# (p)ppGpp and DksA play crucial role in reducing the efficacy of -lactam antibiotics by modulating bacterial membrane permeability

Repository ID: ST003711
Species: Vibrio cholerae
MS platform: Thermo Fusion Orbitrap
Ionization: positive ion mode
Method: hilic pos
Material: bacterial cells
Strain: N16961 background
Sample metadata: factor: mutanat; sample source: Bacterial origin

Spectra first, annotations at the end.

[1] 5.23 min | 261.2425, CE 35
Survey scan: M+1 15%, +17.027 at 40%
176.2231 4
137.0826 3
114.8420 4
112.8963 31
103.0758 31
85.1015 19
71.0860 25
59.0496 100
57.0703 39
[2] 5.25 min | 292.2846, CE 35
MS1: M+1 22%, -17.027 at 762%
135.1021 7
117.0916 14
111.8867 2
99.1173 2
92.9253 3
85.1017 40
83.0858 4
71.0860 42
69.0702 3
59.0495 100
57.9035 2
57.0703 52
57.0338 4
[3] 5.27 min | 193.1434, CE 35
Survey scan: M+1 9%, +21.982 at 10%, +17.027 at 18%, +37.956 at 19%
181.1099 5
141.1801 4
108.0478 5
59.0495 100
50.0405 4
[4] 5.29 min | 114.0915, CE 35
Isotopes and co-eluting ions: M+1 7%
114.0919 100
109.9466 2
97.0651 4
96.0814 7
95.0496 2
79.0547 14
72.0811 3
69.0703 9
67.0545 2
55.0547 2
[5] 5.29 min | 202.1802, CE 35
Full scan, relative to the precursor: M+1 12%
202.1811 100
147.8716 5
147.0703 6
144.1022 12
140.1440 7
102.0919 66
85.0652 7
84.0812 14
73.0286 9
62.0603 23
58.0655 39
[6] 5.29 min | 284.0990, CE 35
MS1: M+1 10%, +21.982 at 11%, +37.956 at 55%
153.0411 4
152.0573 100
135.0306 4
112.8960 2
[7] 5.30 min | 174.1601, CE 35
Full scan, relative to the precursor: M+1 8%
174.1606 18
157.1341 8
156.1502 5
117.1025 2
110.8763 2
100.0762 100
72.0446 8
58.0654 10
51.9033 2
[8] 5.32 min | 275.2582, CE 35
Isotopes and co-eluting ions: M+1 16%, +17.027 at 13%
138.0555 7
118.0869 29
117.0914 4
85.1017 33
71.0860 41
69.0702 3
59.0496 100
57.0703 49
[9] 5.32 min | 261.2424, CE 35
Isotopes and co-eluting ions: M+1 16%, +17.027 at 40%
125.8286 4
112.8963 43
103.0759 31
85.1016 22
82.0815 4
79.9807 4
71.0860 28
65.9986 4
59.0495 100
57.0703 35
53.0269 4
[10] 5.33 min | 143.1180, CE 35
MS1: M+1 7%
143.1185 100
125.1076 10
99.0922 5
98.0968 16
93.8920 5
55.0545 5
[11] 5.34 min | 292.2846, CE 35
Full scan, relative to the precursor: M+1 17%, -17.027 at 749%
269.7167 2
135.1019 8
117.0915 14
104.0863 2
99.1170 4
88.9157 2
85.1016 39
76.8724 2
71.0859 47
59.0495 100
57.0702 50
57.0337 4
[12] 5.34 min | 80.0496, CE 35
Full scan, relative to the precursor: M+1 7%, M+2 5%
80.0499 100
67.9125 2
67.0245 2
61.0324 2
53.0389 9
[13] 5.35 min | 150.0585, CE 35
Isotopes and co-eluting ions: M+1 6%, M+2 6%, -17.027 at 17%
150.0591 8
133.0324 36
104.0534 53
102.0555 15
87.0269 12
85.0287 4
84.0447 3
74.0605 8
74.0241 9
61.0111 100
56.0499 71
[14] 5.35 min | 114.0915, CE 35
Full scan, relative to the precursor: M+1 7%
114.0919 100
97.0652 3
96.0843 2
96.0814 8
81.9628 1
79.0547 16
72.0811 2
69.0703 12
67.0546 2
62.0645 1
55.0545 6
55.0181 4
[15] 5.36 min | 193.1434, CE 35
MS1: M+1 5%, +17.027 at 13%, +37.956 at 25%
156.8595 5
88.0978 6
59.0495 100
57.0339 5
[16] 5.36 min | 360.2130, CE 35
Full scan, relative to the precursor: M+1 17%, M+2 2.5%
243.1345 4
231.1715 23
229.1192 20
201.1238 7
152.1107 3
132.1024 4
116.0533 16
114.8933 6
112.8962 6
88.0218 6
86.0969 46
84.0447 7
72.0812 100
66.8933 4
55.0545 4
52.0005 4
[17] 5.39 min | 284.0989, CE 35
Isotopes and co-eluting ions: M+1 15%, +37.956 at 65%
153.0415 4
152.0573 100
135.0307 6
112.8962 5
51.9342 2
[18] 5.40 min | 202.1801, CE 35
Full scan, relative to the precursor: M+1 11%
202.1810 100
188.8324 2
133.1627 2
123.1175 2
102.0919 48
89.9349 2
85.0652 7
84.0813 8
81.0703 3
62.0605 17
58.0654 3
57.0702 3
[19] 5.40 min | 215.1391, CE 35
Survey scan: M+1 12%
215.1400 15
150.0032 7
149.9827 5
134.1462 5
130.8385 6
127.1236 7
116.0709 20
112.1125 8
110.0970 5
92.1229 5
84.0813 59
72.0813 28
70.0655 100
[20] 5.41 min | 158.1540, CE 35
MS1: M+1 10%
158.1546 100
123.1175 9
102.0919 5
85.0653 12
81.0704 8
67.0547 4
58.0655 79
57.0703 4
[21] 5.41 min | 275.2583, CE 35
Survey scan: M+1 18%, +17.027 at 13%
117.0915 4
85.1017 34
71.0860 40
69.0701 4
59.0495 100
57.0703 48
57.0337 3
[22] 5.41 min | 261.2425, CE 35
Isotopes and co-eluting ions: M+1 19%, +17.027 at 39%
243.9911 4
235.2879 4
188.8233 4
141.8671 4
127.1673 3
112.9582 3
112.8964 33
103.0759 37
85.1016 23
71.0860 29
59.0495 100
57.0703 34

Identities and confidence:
1 (261.2425): Likely formula C15H32O3 ([M+H]+, ion C15H33O3+).
Peaks: 103.0758 C5H11O2+; 85.1015 C6H13+; 71.0860 C5H11+; 59.0496 C3H7O+; 57.0703 C4H9+
Candidates for C15H32O3 [M+H]+, with the chance of each: 0.45 1-[2-(2-methoxyethoxy)ethoxy]decane, CCCCCCCCCCOCCOCCOC; 0.55 something else
2 (292.2846): Likely formula C16H34O3 ([M+NH4]+, ion C16H38NO3+).
Peaks: 135.1021 C6H15O3+; 117.0916 C6H13O2+; 85.1017 C6H13+; 71.0860 C5H11+; 59.0495 C3H7O+; 57.0703 C4H9+
3 (193.1434): The ion is C9H21O4+.
Peaks: 59.0495 C3H7O+
4 (114.0915): The ion is C6H12NO+.
Peaks: 114.0919 C6H12NO+ (precursor); 97.0651 C6H9O+ (NH3 lost); 96.0814 C6H10N+ (H2O lost); 79.0547 C6H7+ (H2O + NH3 lost); 72.0811 C4H10N+ (C2H2O lost); 69.0703 C5H9+ (CH3NO lost); 67.0545 C5H7+ (CH5NO lost); 55.0547 C4H7+ (C2H5NO lost)
5 (202.1802): Likely formula C11H23NO2 ([M+H]+, ion C11H24NO2+).
Peaks: 202.1811 C11H24NO2+ (precursor); 144.1022 C7H14NO2+ (C4H10 lost); 140.1440 C9H18N+ (C2H6O2 lost); 102.0919 C5H12NO+; 85.0652 C5H9O+; 84.0812 C5H10N+; 73.0286 C3H5O2+; 62.0603 C2H8NO+; 58.0655 C3H8N+
Candidates for C11H23NO2 [M+H]+, with the chance of each: 0.36 4-Hydroxy-1-(2-hydroxyethyl)-2,2,6,6-tetramethylpiperidine, CC1(C)CC(O)CC(C)(C)N1CCO; 0.27 1-(1-hydroxyethyl)-2,2,6,6-tetramethylpiperidin-4-ol, CC(O)N1C(C)(C)CC(O)CC1(C)C; 0.37 something else
6 (284.0990): Likely formula C10H13N5O5 ([M+H]+, ion C10H14N5O5+). Class: Purine nucleosides.
Peaks: 152.0573 C5H6N5O+; 135.0306 C5H3N4O+
Candidates for C10H13N5O5 [M+H]+, with the chance of each: 0.43 Guanosine, Nc1nc2c(ncn2C2OC(CO)C(O)C2O)c(=O)[nH]1; 0.57 something else
7 (174.1601): The ion is C8H20N3O+. Class: Carboxylic acids and derivatives.
Peaks: 174.1606 C8H20N3O+ (precursor); 157.1341 C8H17N2O+ (NH3 lost); 156.1502 C8H18N3+ (H2O lost); 100.0762 C5H10NO+ (C3H10N2 lost); 72.0446 C3H6NO+; 58.0654 C3H8N+
8 (275.2582): Likely formula C16H34O3 ([M+H]+, ion C16H35O3+).
Peaks: 117.0914 C6H13O2+; 85.1017 C6H13+; 71.0860 C5H11+; 59.0496 C3H7O+; 57.0703 C4H9+
Candidates for C16H34O3 [M+H]+, with the chance of each: 0.11 1-(1-decoxypropan-2-yloxy)propan-2-ol, CCCCCCCCCCOCC(C)OCC(C)O; 0.08 CC(C)CCCC(C)CCOCC(C)OCC(C)O (in silico); 0.81 something else
9 (261.2424): Likely formula C15H32O3 ([M+H]+, ion C15H33O3+). Class: Organooxygen compounds.
Peaks: 103.0759 C5H11O2+; 85.1016 C6H13+; 71.0860 C5H11+; 59.0495 C3H7O+; 57.0703 C4H9+
Candidates for C15H32O3 [M+H]+, with the chance of each: 0.45 1-[2-(2-methoxyethoxy)ethoxy]decane, CCCCCCCCCCOCCOCCOC; 0.55 something else
10 (143.1180): The ion is C7H15N2O+.
Peaks: 143.1185 C7H15N2O+ (precursor); 125.1076 C7H13N2+ (H2O lost); 99.0922 C5H11N2+ (C2H4O lost); 98.0968 C6H12N+ (CH3NO lost); 55.0545 C4H7+ (C3H8N2O lost)
Candidates for C7H16N2O2 [M+H-H2O]+, with the chance of each: 0.29 N-Methyllysine, CNCCCCC(N)C(=O)O; 0.03 Homolysine*, NCCCCCC(N)C(=O)O; 0.68 something else
11 (292.2846): Likely formula C16H34O3 ([M+NH4]+, ion C16H38NO3+). Estimated probability 0.95.
Peaks: 135.1019 C6H15O3+; 117.0915 C6H13O2+; 99.1170 C7H15+; 85.1016 C6H13+; 71.0859 C5H11+; 59.0495 C3H7O+; 57.0702 C4H9+; 57.0337 C3H5O+
12 (80.0496): The ion is C5H6N+. Estimated probability 1.00.
Peaks: 80.0499 C5H6N+ (precursor); 53.0389 C4H5+ (HCN lost)
13 (150.0585): Neutral formula C5H11NO2S ([M+H]+); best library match Methionine, SMILES C(N)(CCSC)C(=O)O.
Peaks: 150.0591 C5H12NO2S+ (precursor); 133.0324 C5H9O2S+ (NH3 lost); 104.0534 C4H10NS+ (CH2O2 lost); 102.0555 C4H8NO2+ (CH4S lost); 87.0269 C4H7S+ (CH5NO2 lost); 85.0287 C4H5O2+ (CH7NS lost); 84.0447 C4H6NO+ (CH6OS lost); 74.0605 C3H8NO+ (C2H4OS lost); 74.0241 C2H4NO2+ (C3H8S lost); 61.0111 C2H5S+ (C3H7NO2 lost); 56.0499 C3H6N+ (C2H6O2S lost)
14 (114.0915): The ion is C6H12NO+. Estimated probability 1.00.
Peaks: 114.0919 C6H12NO+ (precursor); 97.0652 C6H9O+ (NH3 lost); 96.0814 C6H10N+ (H2O lost); 79.0547 C6H7+ (H2O + NH3 lost); 72.0811 C4H10N+ (C2H2O lost); 69.0703 C5H9+ (CH3NO lost); 67.0546 C5H7+ (CH5NO lost); 55.0545 C4H7+ (C2H5NO lost); 55.0181 C3H3O+ (C3H9N lost)
15 (193.1434): The ion is C9H21O4+.
Peaks: 59.0495 C3H7O+; 57.0339 C3H5O+
Candidates for C9H20O4 [M+H]+, with the chance of each: 0.30 2-[2-(2-hydroxypropoxy)propoxy]propan-1-ol, CC(O)COC(C)COC(C)CO; 0.10 3-[3-(3-hydroxypropoxy)propoxy]propan-1-ol, OCCCOCCCOCCCO; 0.03 CC(CO)OCCCOCCCO (in silico); 0.57 something else
16 (360.2130): Likely formula C16H29N3O6 ([M+H]+, ion C16H30N3O6+).
Peaks: 243.1345 C11H19N2O4+; 231.1715 C11H23N2O3+; 229.1192 C10H17N2O4+; 201.1238 C9H17N2O3+; 132.1024 C6H14NO2+; 86.0969 C5H12N+; 84.0447 C4H6NO+; 72.0812 C4H10N+
17 (284.0989): Likely formula C10H13N5O5 ([M+H]+, ion C10H14N5O5+). Class: Purine nucleosides.
Peaks: 152.0573 C5H6N5O+; 135.0307 C5H3N4O+
Candidates for C10H13N5O5 [M+H]+, with the chance of each: 0.43 Guanosine, Nc1nc2c(ncn2C2OC(CO)C(O)C2O)c(=O)[nH]1; 0.57 something else
18 (202.1801): Level 2: 4-Hydroxy-1-(2-hydroxyethyl)-2,2,6,6-tetramethylpiperidine | C11H23NO2 | [M+H]+ | CC1(C)CC(O)CC(C)(C)N1CCO.
Peaks: 202.1810 C11H24NO2+ (precursor); 123.1175 C9H15+ (C2H9NO2 lost); 102.0919 C5H12NO+; 85.0652 C5H9O+; 84.0813 C5H10N+ tetrahydropyridinium (piperidine type); 81.0703 C6H9+; 62.0605 C2H8NO+; 58.0654 C3H8N+; 57.0702 C4H9+
19 (215.1391): Likely formula C10H18N2O3 ([M+H]+, ion C10H19N2O3+). Estimated probability 0.89.
Peaks: 215.1400 C10H19N2O3+ (precursor); 127.1236 C7H15N2+ (C3H4O3 lost); 116.0709 C5H10NO2+ (C5H9NO lost); 112.1125 C7H14N+; 110.0970 C7H12N+; 84.0813 C5H10N+; 72.0813 C4H10N+; 70.0655 C4H8N+
20 (158.1540): The ion is C9H20NO+.
Peaks: 158.1546 C9H20NO+ (precursor); 123.1175 C9H15+ (H2O + NH3 lost); 102.0919 C5H12NO+ (C4H8 lost); 85.0653 C5H9O+ (C4H11N lost); 81.0704 C6H9+ (C3H11NO lost); 67.0547 C5H7+ (C4H13NO lost); 58.0655 C3H8N+; 57.0703 C4H9+
21 (275.2583): Likely formula C16H34O3 ([M+H]+, ion C16H35O3+). Estimated probability 0.99.
Peaks: 85.1017 C6H13+; 71.0860 C5H11+; 69.0701 C5H9+; 59.0495 C3H7O+; 57.0703 C4H9+
Candidates for C16H34O3 [M+H]+, with the chance of each: 0.11 1-(1-decoxypropan-2-yloxy)propan-2-ol, CCCCCCCCCCOCC(C)OCC(C)O; 0.08 CC(C)CCCC(C)CCOCC(C)OCC(C)O (in silico); 0.81 something else
22 (261.2425): Likely formula C15H32O3 ([M+H]+, ion C15H33O3+). Class: Organooxygen compounds. Estimated probability 0.97.
Peaks: 103.0759 C5H11O2+; 85.1016 C6H13+; 71.0860 C5H11+; 59.0495 C3H7O+; 57.0703 C4H9+
Candidates for C15H32O3 [M+H]+, with the chance of each: 0.45 1-[2-(2-methoxyethoxy)ethoxy]decane, CCCCCCCCCCOCCOCCOC; 0.55 something else
